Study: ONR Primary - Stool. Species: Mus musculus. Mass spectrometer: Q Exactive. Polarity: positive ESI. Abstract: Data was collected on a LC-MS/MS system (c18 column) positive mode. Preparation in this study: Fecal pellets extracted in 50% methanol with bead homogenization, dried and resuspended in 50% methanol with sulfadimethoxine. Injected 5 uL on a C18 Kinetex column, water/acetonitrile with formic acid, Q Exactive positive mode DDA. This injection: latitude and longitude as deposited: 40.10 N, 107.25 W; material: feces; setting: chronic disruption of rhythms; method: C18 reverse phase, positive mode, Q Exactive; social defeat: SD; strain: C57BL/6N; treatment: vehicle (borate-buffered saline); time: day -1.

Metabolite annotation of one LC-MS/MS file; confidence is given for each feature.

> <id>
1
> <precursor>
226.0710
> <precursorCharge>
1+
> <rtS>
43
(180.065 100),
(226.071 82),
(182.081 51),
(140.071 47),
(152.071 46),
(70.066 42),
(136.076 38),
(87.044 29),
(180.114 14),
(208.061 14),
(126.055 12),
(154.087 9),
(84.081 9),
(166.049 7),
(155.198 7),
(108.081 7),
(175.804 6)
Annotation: Ion C10H12NO5+, likely [M+H]+ of C10H11NO5; structure open.
Peaks:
- m/z 70.066 C4H8N+
- m/z 87.044 C4H7O2+
- m/z 108.081 C7H10N+
- m/z 126.055 C6H8NO2+
- m/z 136.076 C8H10NO+ (loss of C2H2O4)
- m/z 140.071 C7H10NO2+ (loss of C3H2O3)
- m/z 152.071 C8H10NO2+ (loss of C2H2O3)
- m/z 154.087 C8H12NO2+ (loss of C2O3)
- m/z 166.049 C8H8NO3+ (loss of C2H4O2)
- m/z 180.065 C9H10NO3+ (loss of CH2O2)
- m/z 182.081 C9H12NO3+ (loss of CO2)
- m/z 208.061 C10H10NO4+ (loss of H2O)
- m/z 226.071 precursor

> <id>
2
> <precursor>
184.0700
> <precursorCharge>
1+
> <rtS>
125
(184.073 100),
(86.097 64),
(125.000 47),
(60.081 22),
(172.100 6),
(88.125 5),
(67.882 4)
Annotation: The ion is C5H15NO4P+. Likely class: Organic phosphoric acids and derivatives.
Peaks:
- m/z 60.081 C3H10N+
- m/z 86.097 C5H12N+ (loss of H3PO4)
- m/z 125.000 C2H6O4P+ (loss of C3H9N)
- m/z 184.073 precursor

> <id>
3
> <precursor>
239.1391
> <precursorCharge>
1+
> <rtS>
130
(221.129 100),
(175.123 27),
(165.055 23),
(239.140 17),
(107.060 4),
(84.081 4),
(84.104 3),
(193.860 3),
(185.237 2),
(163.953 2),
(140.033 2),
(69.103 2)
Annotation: The ion is C12H19N2O3+.
Structure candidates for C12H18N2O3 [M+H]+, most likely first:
- 0.12 NCCCNC(Cc1ccc(O)cc1)C(=O)O
- 0.88 none of these
Peaks:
- m/z 107.060 C6H7N2+
- m/z 165.055 C9H9O3+ (loss of C3H10N2)
- m/z 175.123 C11H15N2+ (loss of CH2O2 + H2O)
- m/z 221.129 C12H17N2O2+ (loss of H2O)
- m/z 239.140 precursor

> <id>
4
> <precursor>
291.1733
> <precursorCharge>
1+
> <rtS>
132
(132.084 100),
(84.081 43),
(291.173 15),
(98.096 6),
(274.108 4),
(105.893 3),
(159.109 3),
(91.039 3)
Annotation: Ion C13H27N2O3S+, likely [M+H]+ of C13H26N2O3S; structure open. Likely class: Carboxylic acids and derivatives.
Peaks:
- m/z 84.081 C5H10N+
- m/z 98.096 C6H12N+
- m/z 132.084 C6H14NS+
- m/z 291.173 precursor

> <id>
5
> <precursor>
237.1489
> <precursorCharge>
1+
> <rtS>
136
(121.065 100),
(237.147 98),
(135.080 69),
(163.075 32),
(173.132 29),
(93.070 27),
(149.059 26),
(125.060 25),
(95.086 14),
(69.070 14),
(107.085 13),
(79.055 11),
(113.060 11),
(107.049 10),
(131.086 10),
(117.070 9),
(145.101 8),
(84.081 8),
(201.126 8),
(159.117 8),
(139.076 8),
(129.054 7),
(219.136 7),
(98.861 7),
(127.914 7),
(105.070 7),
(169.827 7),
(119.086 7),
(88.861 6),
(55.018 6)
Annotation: The ion is C14H21O3+.
Peaks:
- m/z 55.018 C3H3O+
- m/z 69.070 C5H9+
- m/z 79.055 C6H7+
- m/z 93.070 C7H9+
- m/z 95.086 C7H11+
- m/z 105.070 C8H9+
- m/z 107.049 C7H7O+
- m/z 107.085 C8H11+
- m/z 113.060 C6H9O2+
- m/z 117.070 C9H9+
- m/z 119.086 C9H11+
- m/z 121.065 C8H9O+
- m/z 125.060 C7H9O2+
- m/z 129.054 C6H9O3+
- m/z 131.086 C10H11+
- m/z 135.080 C9H11O+
- m/z 139.076 C8H11O2+ (loss of C6H10O)
- m/z 145.101 C11H13+ (loss of C3H8O3)
- m/z 149.059 C9H9O2+ (loss of C5H12O)
- m/z 159.117 C12H15+ (loss of C2H6O3)
- m/z 163.075 C10H11O2+ (loss of C4H10O)
- m/z 173.132 C13H17+ (loss of CH2O2 + H2O)
- m/z 201.126 C14H17O+ (loss of 2 H2O)
- m/z 237.147 precursor
